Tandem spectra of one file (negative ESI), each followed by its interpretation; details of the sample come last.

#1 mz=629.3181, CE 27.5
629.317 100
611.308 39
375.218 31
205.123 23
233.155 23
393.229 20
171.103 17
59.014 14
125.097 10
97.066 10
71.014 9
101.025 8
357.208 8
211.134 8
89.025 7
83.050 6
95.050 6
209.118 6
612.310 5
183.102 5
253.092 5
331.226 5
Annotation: Ion C31H49O13-, likely [M-H]- of C31H50O13; structure open. (p = 0.97).
Annotated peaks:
- 59.014 C2H3O2-
- 71.014 C3H3O2-
- 83.050 C5H7O-
- 89.025 C3H5O3-
- 95.050 C6H7O-
- 97.066 C6H9O-
- 101.025 C4H5O3-
- 125.097 C8H13O-
- 171.103 C9H15O3-
- 183.102 C10H15O3-
- 205.123 C13H17O2-
- 209.118 C12H17O3-
- 211.134 C12H19O3-
- 233.155 C15H21O2-
- 357.208 C22H29O4-
- 375.218 C22H31O5-
- 393.229 C22H33O6-
- 611.308 C31H47O12-
- 629.317 C31H49O13- (precursor)

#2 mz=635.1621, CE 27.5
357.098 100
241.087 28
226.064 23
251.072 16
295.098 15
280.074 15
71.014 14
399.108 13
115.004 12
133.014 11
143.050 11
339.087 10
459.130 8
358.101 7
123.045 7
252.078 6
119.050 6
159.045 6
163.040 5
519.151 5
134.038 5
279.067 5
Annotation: Best ion formula, uncertain: C29H31O16-. (p = 0.87).
Annotated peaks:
- 71.014 C3H3O2-
- 115.004 C4H3O4-
- 119.050 C8H7O-
- 123.045 C7H7O2-
- 133.014 C4H5O5-
- 143.050 C10H7O-
- 159.045 C10H7O2-
- 163.040 C9H7O3-
- 226.064 C14H10O3-•
- 241.087 C15H13O3-
- 251.072 C16H11O3-
- 279.067 C17H11O4-
- 280.074 C17H12O4-•
- 295.098 C18H15O4-
- 339.087 C19H15O6-
- 357.098 C19H17O7-
- 399.108 C21H19O8-
- 459.130 C23H23O10-
- 519.151 C25H27O12-

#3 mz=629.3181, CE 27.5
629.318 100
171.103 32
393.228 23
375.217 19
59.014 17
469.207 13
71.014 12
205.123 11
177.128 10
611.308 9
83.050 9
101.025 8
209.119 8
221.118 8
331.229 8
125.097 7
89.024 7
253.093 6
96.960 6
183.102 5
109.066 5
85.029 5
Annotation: Ion formula C31H49O13-; adduct and structure open. (p = 0.99).
Annotated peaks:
- 59.014 C2H3O2-
- 71.014 C3H3O2-
- 83.050 C5H7O-
- 85.029 C4H5O2-
- 89.024 C3H5O3-
- 101.025 C4H5O3-
- 109.066 C7H9O-
- 125.097 C8H13O-
- 171.103 C9H15O3-
- 177.128 C12H17O-
- 183.102 C10H15O3-
- 205.123 C13H17O2-
- 209.119 C12H17O3-
- 221.118 C13H17O3-
- 253.093 C9H17O8-
- 331.229 C21H31O3-
- 611.308 C31H47O12-
- 629.318 C31H49O13- (precursor)

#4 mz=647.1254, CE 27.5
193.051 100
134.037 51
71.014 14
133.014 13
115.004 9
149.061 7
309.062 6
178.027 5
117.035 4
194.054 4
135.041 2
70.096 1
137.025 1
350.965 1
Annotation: Formula only (level 4): C29H28O17, [M-H]-.
Annotated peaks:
- 71.014 C3H3O2-
- 115.004 C4H3O4-
- 117.035 C8H5O-
- 133.014 C4H5O5-
- 134.037 C8H6O2-•
- 149.061 C9H9O2-
- 193.051 C10H9O4-
- 309.062 C14H13O8-

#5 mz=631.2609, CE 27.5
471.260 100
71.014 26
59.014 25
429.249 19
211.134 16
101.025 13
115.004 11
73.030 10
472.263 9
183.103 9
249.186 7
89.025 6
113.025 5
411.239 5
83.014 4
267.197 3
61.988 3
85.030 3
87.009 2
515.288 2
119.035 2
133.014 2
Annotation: Best ion formula, uncertain: C29H43O15-. (p = 0.61).
Annotated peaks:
- 59.014 C2H3O2-
- 71.014 C3H3O2-
- 73.030 C3H5O2-
- 89.025 C3H5O3-
- 101.025 C4H5O3-
- 113.025 C5H5O3-
- 115.004 C4H3O4-
- 183.103 C10H15O3-
- 211.134 C12H19O3-
- 249.186 C16H25O2-
- 411.239 C22H35O7-
- 429.249 C22H37O8-
- 471.260 C24H39O9-

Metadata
Organism listed for the study: Raphanus sativus
Mass spectrometer: Q Exactive
Study: Reference metabolome of Raphanus sativus, several tissues, redundant spectra removed
